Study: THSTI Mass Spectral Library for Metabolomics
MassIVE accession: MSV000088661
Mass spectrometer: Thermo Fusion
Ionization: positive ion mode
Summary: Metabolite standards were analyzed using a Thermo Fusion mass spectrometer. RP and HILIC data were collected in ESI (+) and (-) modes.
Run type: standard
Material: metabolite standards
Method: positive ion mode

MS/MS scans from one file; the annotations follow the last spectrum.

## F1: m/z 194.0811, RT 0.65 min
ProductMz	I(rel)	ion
148.0752	100	C9H10NO+
120.0805	56	C8H10N+
194.0806	29	C10H12NO3+ precursor
107.0489	16	C7H7O+
164.0701	9	C9H10NO2+
176.0699	8	C10H10NO2+
166.0857	7	C9H12NO2+
151.0382	7	C8H7O3+
133.0282	6	C8H5O2+
95.0491	6	C6H7O+
79.0540	5	C6H7+
107.0726	4
136.0753	4	C8H10NO+
135.0435	4	C8H7O2+
## F2: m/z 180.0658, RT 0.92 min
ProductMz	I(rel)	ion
180.0650	100	C9H10NO3+ precursor
152.0702	45	C8H10NO2+
124.0754	20	C7H10NO+
81.0334	11	C5H5O+
83.0491	6	C5H7O+
109.0282	5	C6H5O2+
96.0807	4	C6H10N+
134.0598	3	C8H8NO+
95.0491	3	C6H7O+
106.0650	2	C7H8N+
111.0439	2
107.0728	1
121.0282	1
135.0675	1
## F3: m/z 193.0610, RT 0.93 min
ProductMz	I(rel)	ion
193.0601	100	C9H9N2O3+ precursor
165.0653	91	C8H9N2O2+
137.0705	20	C7H9N2O+
119.0603	6	C7H7N2+
96.0442	6	C5H6NO+
110.0599	5	C6H8NO+
109.0759	5	C6H9N2+
147.0549	4	C8H7N2O+
117.9122	3
68.0493	3
146.9486	3
174.9270	3
128.1419	3
155.0214	3
## F4: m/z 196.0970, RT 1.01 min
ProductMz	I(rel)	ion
178.0857	100	C10H12NO2+
176.0701	70
160.0751	23	C10H10NO+
132.0802	16	C9H10N+
137.0593	15	C8H9O2+
196.0964	9	C10H14NO3+ precursor
122.0599	6	C7H8NO+
73.0950	6
81.0657	6
111.9834	5
125.9875	5
## F5: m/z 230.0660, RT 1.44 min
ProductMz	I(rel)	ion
230.0650	100	C9H12NO6+ precursor
184.0598	53	C8H10NO4+
138.0546	36	C7H8NO2+
110.0599	19	C6H8NO+
122.0597	17	C7H8NO+
150.0545	16	C8H8NO2+
166.0496	14	C8H8NO3+
94.0651	14	C6H8N+
168.0652	12	C8H10NO3+
194.0441	10	C9H8NO4+
154.0495	10	C7H8NO3+
96.0441	9	C5H6NO+
137.0468	7	C7H7NO2+•
156.0648	7	C7H10NO3+
## F6: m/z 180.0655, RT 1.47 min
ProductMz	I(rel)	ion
180.0650	100	C9H10NO3+ precursor
152.0702	43	C8H10NO2+
124.0754	19	C7H10NO+
81.0334	10	C5H5O+
83.0491	6	C5H7O+
109.0282	6	C6H5O2+
96.0807	4	C6H10N+
95.0490	3	C6H7O+
134.0597	2	C8H8NO+
139.0499	2
107.0728	2
106.0650	2
111.0440	1
162.0549	1
## F7: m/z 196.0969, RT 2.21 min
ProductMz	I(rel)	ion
138.0546	100	C7H8NO2+
178.0858	20	C10H12NO2+
176.0699	12
94.0650	8	C6H8N+
92.0492	3
110.0598	3
196.0963	3	C10H14NO3+ precursor
160.0752	3
## F8: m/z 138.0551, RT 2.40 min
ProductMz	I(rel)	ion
138.0546	100	C7H8NO2+ precursor
94.0650	26	C6H8N+
110.0599	23	C6H8NO+
96.0443	7	C5H6NO+
92.0494	4	C6H6N+
93.0572	3	C6H7N+•
133.0758	2
79.0415	1
78.0337	1	C5H4N+

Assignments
F1 (194.0811): Ion C10H12NO3+, likely [M+H]+ of C10H11NO3; structure open.
F2 (180.0658): Composition C9H10NO3+; not identified further. Estimated probability 0.99.
F3 (193.0610): Composition C9H9N2O3+; not identified further.
F4 (196.0970): Ion C10H14NO3+, likely [M+H]+ of C10H13NO3; structure open.
F5 (230.0660): Ion C9H12NO6+, likely [M+H]+ of C9H11NO6; structure open. Estimated probability 0.83.
F6 (180.0655): Composition C9H10NO3+; not identified further.
F7 (196.0969): Ion C10H14NO3+, likely [M+H]+ of C10H13NO3; structure open.
Chance of each structure for C10H13NO3 [M+H]+: 3-hydroxypropyl 3-aminobenzoate, Nc1cccc(C(=O)OCCCO)c1: 0.27 | 3-hydroxypropyl 6-methylpyridine-3-carboxylate, Cc1ccc(C(=O)OCCCO)cn1: 0.06 | none of these: 0.67
F8 (138.0551): Composition C7H8NO2+; not identified further.
